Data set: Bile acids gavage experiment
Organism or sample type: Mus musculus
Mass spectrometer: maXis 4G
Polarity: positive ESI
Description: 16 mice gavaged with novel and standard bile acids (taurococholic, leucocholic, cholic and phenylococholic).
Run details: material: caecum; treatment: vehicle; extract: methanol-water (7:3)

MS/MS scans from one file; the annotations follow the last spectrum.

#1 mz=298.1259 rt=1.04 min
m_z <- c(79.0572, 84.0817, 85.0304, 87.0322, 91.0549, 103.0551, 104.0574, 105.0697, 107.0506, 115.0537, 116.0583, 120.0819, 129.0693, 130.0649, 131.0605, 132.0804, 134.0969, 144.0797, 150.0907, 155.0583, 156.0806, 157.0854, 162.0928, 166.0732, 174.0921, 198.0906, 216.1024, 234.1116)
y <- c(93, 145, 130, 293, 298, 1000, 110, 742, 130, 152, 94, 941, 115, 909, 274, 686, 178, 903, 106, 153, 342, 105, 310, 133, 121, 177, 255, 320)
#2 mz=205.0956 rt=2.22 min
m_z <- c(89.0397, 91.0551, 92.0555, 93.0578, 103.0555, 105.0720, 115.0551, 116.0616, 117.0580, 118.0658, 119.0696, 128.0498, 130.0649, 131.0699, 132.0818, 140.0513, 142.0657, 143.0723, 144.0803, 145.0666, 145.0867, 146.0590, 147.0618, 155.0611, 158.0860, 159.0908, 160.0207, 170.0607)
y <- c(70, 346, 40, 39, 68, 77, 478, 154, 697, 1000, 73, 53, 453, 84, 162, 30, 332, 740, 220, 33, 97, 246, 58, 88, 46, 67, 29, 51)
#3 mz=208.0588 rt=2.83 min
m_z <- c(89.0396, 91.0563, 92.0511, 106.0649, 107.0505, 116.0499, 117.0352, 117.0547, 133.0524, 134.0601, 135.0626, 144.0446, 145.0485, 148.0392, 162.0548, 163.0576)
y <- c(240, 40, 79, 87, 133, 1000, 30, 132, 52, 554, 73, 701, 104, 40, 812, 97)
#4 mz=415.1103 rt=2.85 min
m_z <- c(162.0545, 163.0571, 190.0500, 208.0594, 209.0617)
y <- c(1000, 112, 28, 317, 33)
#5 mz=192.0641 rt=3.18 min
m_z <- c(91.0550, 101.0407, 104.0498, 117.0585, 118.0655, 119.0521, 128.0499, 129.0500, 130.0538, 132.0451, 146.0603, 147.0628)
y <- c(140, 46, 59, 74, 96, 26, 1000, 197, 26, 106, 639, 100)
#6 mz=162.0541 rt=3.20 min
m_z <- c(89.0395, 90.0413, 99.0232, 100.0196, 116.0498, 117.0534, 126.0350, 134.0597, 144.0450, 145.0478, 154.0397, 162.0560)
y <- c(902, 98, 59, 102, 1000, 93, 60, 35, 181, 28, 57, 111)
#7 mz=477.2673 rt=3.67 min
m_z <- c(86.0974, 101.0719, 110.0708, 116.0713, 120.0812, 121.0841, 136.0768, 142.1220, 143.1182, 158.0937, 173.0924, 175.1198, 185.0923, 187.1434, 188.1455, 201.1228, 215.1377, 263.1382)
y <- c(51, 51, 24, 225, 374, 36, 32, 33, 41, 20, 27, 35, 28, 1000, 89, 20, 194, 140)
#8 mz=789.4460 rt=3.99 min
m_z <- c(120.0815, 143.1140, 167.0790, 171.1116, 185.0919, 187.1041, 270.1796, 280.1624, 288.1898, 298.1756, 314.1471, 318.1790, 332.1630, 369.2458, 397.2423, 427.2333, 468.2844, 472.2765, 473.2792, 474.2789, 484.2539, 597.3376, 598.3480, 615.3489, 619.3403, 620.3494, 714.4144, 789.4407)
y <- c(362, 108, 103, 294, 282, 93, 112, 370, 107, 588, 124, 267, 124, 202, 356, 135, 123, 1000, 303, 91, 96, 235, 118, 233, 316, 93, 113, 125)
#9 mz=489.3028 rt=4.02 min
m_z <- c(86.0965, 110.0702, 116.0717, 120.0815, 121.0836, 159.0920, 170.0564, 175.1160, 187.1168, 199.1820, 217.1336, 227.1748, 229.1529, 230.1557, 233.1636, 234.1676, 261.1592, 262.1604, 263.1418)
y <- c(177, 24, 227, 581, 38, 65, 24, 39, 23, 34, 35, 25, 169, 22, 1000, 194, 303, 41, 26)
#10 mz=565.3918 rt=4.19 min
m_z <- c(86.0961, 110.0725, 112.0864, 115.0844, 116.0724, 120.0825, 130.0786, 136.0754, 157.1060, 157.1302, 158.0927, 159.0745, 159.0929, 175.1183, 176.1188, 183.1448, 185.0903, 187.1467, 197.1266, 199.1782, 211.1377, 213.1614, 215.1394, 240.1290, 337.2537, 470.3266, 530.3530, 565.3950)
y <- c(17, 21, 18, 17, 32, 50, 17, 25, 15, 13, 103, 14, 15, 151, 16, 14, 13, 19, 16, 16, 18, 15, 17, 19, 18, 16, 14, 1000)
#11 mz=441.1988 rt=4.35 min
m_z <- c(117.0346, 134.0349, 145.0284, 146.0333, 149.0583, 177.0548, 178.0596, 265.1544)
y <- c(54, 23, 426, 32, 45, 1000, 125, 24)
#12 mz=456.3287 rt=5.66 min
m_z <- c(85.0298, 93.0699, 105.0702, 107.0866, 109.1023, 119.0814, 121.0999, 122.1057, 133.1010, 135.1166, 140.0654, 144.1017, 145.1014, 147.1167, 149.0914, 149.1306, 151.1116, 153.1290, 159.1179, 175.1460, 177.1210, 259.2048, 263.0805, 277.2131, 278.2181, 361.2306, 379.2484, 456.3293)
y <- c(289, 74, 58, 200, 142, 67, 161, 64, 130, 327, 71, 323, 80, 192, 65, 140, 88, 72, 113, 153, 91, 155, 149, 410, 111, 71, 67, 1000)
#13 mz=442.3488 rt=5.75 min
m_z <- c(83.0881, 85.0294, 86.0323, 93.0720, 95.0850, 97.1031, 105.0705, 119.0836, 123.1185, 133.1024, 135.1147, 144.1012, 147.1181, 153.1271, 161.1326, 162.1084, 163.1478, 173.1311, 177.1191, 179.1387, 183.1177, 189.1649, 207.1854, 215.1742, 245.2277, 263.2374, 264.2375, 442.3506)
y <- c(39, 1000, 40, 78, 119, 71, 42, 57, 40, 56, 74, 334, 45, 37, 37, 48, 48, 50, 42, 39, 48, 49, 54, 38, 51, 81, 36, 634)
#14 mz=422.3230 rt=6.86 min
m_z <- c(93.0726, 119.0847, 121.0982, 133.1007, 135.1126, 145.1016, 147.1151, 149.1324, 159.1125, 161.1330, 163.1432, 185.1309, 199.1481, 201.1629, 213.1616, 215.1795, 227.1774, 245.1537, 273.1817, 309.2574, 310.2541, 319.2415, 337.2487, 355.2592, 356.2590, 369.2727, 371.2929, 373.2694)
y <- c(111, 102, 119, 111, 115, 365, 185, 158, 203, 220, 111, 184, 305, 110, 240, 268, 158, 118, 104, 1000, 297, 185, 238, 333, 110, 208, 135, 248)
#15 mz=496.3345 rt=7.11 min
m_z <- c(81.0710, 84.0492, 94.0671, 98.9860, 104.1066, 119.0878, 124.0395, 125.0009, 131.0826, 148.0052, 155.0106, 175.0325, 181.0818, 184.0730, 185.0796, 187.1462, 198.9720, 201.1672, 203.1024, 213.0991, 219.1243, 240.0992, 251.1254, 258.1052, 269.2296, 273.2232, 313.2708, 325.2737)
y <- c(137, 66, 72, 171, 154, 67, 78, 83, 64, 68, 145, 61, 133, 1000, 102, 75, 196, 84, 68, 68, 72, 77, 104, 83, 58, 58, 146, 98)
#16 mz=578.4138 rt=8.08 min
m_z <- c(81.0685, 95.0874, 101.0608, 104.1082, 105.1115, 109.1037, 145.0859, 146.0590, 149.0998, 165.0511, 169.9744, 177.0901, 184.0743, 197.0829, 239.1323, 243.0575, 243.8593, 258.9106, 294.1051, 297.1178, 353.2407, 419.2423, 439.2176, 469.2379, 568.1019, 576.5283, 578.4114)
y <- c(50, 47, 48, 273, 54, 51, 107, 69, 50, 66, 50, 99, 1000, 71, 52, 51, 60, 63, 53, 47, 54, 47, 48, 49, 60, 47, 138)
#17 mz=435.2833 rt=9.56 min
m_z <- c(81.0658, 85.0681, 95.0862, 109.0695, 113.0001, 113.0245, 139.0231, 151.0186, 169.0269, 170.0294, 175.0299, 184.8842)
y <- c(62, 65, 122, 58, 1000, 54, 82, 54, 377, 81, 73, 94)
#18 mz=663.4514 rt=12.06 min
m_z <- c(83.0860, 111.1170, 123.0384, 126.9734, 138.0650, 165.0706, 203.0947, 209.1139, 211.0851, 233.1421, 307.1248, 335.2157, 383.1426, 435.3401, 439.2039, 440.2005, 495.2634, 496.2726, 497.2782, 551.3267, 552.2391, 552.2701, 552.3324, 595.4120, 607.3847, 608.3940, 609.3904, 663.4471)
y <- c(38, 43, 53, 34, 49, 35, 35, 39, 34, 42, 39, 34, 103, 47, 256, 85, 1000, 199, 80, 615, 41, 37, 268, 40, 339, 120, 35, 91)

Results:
1 (298.1259): The ion is C14H20NO6+.
Peaks:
- 84.0817 C5H10N+
- 91.0549 C7H7+
- 103.0551 C8H7+ loss of C6H13NO6
- 105.0697 C8H9+ loss of C6H11NO6
- 115.0537 C9H7+ loss of C5H13NO6
- 120.0819 C8H10N+ loss of C6H10O6
- 129.0693 C10H9+ loss of C4H11NO6
- 130.0649 C9H8N+ loss of C5H12O6
- 132.0804 C9H10N+ loss of C5H10O6
- 134.0969 C9H12N+ loss of C5H8O6
- 150.0907 C9H12NO+ loss of C5H8O5
- 155.0583 C7H9NO3+•
- 156.0806 C11H10N+ loss of C3H10O6
- 174.0921 C11H12NO+ loss of C3H8O5
- 198.0906 C13H12NO+ loss of CH8O5
- 216.1024 C13H14NO2+ loss of CH6O4
- 234.1116 C13H16NO3+ loss of CH2O2 + H2O
Candidates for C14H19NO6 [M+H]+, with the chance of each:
- 0.12 COCC(=O)N(c1c(C)ccc(O)c1CO)C(C)C(=O)O (in silico)
- 0.88 none of these
2 (205.0956): Neutral formula C11H12N2O2 ([M+H]+); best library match Tryptophan, SMILES NC(Cc1c[nH]c2ccccc12)C(=O)O. Compound class: Organoheterocyclic compounds > Indoles and derivatives.
Peaks:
- 89.0397 C7H5+ loss of C4H8N2O2
- 91.0551 C7H7+ loss of C4H6N2O2
- 115.0551 C9H7+ loss of C2H6N2O2
- 116.0616 C9H8+•
- 117.0580 C8H7N+•
- 118.0658 C8H8N+ from *c1c[nH]c2ccccc12
- 128.0498 C9H6N+ loss of C2H7NO2
- 130.0649 C9H8N+ indolylmethyl (quinolinium)
- 132.0818 C9H10N+ from *Cc1c[nH]c2ccccc12
- 142.0657 C10H8N+ loss of CH5NO2
- 143.0723 C10H9N+•
- 144.0803 C10H10N+ loss of CH3NO2
- 155.0611 C10H7N2+ loss of CH6O2
- 170.0607 C11H8NO+ loss of H2O + NH3
3 (208.0588): The ion is C10H10NO4+. Class: Indoles and derivatives.
Peaks:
- 89.0396 C7H5+ loss of C3H5NO4
- 106.0649 C7H8N+ loss of C3H2O4
- 116.0499 C8H6N+ loss of C2H4O4
- 134.0601 C8H8NO+ loss of C2H2O3
- 144.0446 C9H6NO+ loss of CH2O2 + H2O
- 162.0548 C9H8NO2+ loss of CH2O2
4 (415.1103): The ion is C20H19N2O8+.
Peaks:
- 162.0545 C9H8NO2+
Candidates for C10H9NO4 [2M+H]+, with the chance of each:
- 0.29 2-(6-hydroxy-2-oxo-1,3-dihydroindol-3-yl)acetic acid, O=C(O)CC1C(=O)Nc2cc(O)ccc21
- 0.07 2-(5-hydroxy-2-oxo-1,3-dihydroindol-3-yl)acetic acid, O=C(O)CC1C(=O)Nc2ccc(O)cc21 (in silico)
- 0.03 2-(7-hydroxy-2-oxo-1,3-dihydroindol-3-yl)acetic acid, O=C(O)CC1C(=O)Nc2c(O)cccc21
- 0.03 8-hydroxy-2-oxo-3,4-dihydro-1H-quinoline-4-carboxylic acid, O=C1CC(C(=O)O)c2cccc(O)c2N1
- 0.58 none of these
5 (192.0641): Neutral formula C10H9NO3 ([M+H]+); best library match (2-oxo-2,3-dihydro-1H-indol-3-yl)acetic acid, SMILES O=C(O)CC1C(=O)Nc2ccccc21. Ambiguous: 2-oxo-1,2,3,4-tetrahydroquinoline-4-carboxylic acid (O=C1CC(C(=O)O)c2ccccc2N1) fits too. Belongs to Organoheterocyclic compounds > Indoles and derivatives.
Peaks:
- 91.0550 C7H7+ loss of C3H3NO3
- 104.0498 C7H6N+ loss of C3H4O3
- 118.0655 C8H8N+ loss of C2H2O3
- 128.0499 C9H6N+ loss of CH2O2 + H2O
- 132.0451 C8H6NO+ loss of C2H4O2
- 146.0603 C9H8NO+ loss of CH2O2
6 (162.0541): The ion is C9H8NO2+. Class: Quinolines and derivatives.
Peaks:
- 89.0395 C7H5+ loss of C2H3NO2
- 116.0498 C8H6N+ loss of CH2O2
- 144.0450 C9H6NO+ loss of H2O
- 162.0560 C9H8NO2+ precursor
7 (477.2673): Ion C24H37N4O6+, likely [M+H]+ of C24H36N4O6; structure open. Class: Polypeptides.
Peaks:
- 86.0974 C5H12N+
- 101.0719 C4H9N2O+
- 116.0713 C5H10NO2+
- 120.0812 C8H10N+
- 143.1182 C7H15N2O+
- 187.1434 C9H19N2O2+
- 263.1382 C14H19N2O3+
Candidates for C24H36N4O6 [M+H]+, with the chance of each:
- 0.13 CCC(C)C(NC(=O)C(N)C(C)O)C(=O)NC(Cc1ccccc1)C(=O)N1CCCC1C(=O)O (in silico)
- 0.08 CC(C)CC(NC(=O)C(N)C(C)O)C(=O)NC(Cc1ccccc1)C(=O)N1CCCC1C(=O)O (in silico)
- 0.79 none of these
8 (789.4460): Ion C38H61N8O10+, likely [M+H]+ of C38H60N8O10; structure open. Class: Polypeptides.
Peaks:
- 120.0815 C8H10N+
- 185.0919 C8H13N2O3+
- 270.1796 C11H22N6O2+•
- 280.1624 C9H22N5O5+
- 298.1756 C14H24N3O4+
- 314.1471 C12H20N5O5+
- 332.1630 C18H18N7+
- 369.2458 C13H33N6O6+
- 472.2765 C21H38N5O7+
9 (489.3028): The ion is C26H41N4O5+. Class: Polypeptides.
Peaks:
- 86.0965 C5H12N+
- 116.0717 C5H10NO2+
- 120.0815 C8H10N+
- 159.0920 C10H11N2+
- 261.1592 C15H21N2O2+
10 (565.3918): The ion is C30H53N4O6+. Class: Steroids and steroid derivatives.
Peaks:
- 86.0961 C5H12N+
- 112.0864 C5H10N3+
- 130.0786 C10H10+•
- 136.0754 C8H10NO+
- 158.0927 C6H12N3O2+
- 159.0929 C10H11N2+
- 175.1183 C6H15N4O2+
- 215.1394 C10H19N2O3+
- 470.3266 C29H44NO4+ loss of CH9N3O2
- 565.3950 C30H53N4O6+ precursor
11 (441.1988): Formula C24H28N2O6, ion [M+H]+. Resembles Diferuloyl putrescine (c1(C=CC(=O)NCCCCNC(=O)C=Cc2ccc(O)c(OC)c2)ccc(O)c(OC)c1) but not peak for peak; possibly an isomer. (Phenols).
Peaks:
- 117.0346 C8H5O+
- 145.0284 C9H5O2+
- 177.0548 C10H9O3+
- 265.1544 C14H21N2O3+ loss of C10H8O3
12 (456.3287): Lipid: CAR 18:2;O2 (C25H45NO6, [M+H]+).
Peaks:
- 93.0699 C7H9+
- 105.0702 C8H9+
- 107.0866 C8H11+
- 109.1023 C8H13+
- 133.1010 C10H13+
- 135.1166 C10H15+
- 144.1017 C7H14NO2+
- 145.1014 C11H13+
- 147.1167 C11H15+
- 151.1116 C10H15O+
- 159.1179 C12H15+
- 379.2484 C22H35O5+ loss of C3H11NO
- 456.3293 C25H46NO6+ precursor
13 (442.3488): Lipid: CAR 18:1;O (C25H47NO5, [M+H]+).
Peaks:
- 85.0294 C4H5O2+
- 95.0850 C7H11+
- 105.0705 C8H9+
- 133.1024 C10H13+
- 144.1012 C7H14NO2+
- 147.1181 C11H15+
- 163.1478 C12H19+
- 183.1177 C14H15+
- 189.1649 C14H21+
- 263.2374 C18H31O+ loss of C7H17NO4
- 442.3506 C25H48NO5+ precursor
14 (422.3230): The ion is C25H44NO4+. Another ion of the same compound would help confirm this.
Peaks:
- 133.1007 C10H13+
- 145.1016 C11H13+
- 149.1324 C11H17+
- 161.1330 C12H17+
- 199.1481 C15H19+
- 215.1795 C16H23+
- 309.2574 C23H33+ loss of C2H11NO4
- 310.2541 C22H32N+ loss of C3H12O4
- 319.2415 C24H31+ loss of CH13NO4
- 356.2590 C23H34NO2+ loss of C2H10O2
15 (496.3345): Lipid: LPC 16:0 (C24H50NO7P, [M+H]+). The spectrum gives chain length, not branching or attachment site.
Peaks:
- 81.0710 C6H9+
- 104.1066 C5H14NO+
- 124.0395 C6H6NO2+
- 125.0009 C2H6O4P+
- 155.0106 C3H8O5P+
- 184.0730 C5H15NO4P+
- 240.0992 C8H19NO5P+
- 325.2737 C20H37O3+ loss of C4H14NO4P
16 (578.4138): [M+H]+ of LPC 22:1, C30H60NO7P (rule-based lipid annotation).
Peaks:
- 101.0608 C5H9O2+
- 145.0859 C7H13O3+
- 184.0743 C5H15NO4P+
17 (435.2833): Ion C22H44O6P+, likely [M+H]+ of C22H43O6P; structure open.
Peaks:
- 95.0862 C7H11+
- 113.0001 CH6O4P+
- 113.0245 C5H5O3+
- 169.0269 C4H10O5P+
Candidates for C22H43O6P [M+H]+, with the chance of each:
- 0.15 CCCCCCCCC=CCCCCCCC=COCC(O)COP(=O)(O)OC (in silico)
- 0.85 none of these
18 (663.4514): [M+H]+, C42H63O4P, CC(C)(C)c1ccc(OP(=O)(Oc2ccc(C(C)(C)C)cc2C(C)(C)C)Oc2ccc(C(C)(C)C)cc2C(C)(C)C)c(C(C)(C)C)c1, Tris(2,4-di-tert-butylphenyl)phosphate [level 2]. (Organic phosphoric acids and derivatives).
Peaks:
- 383.1426 C22H24O4P+
- 439.2039 C26H32O4P+
- 496.2726 C30H41O4P+•
- 551.3267 C34H48O4P+ loss of C8H16
- 663.4471 C42H64O4P+ precursor
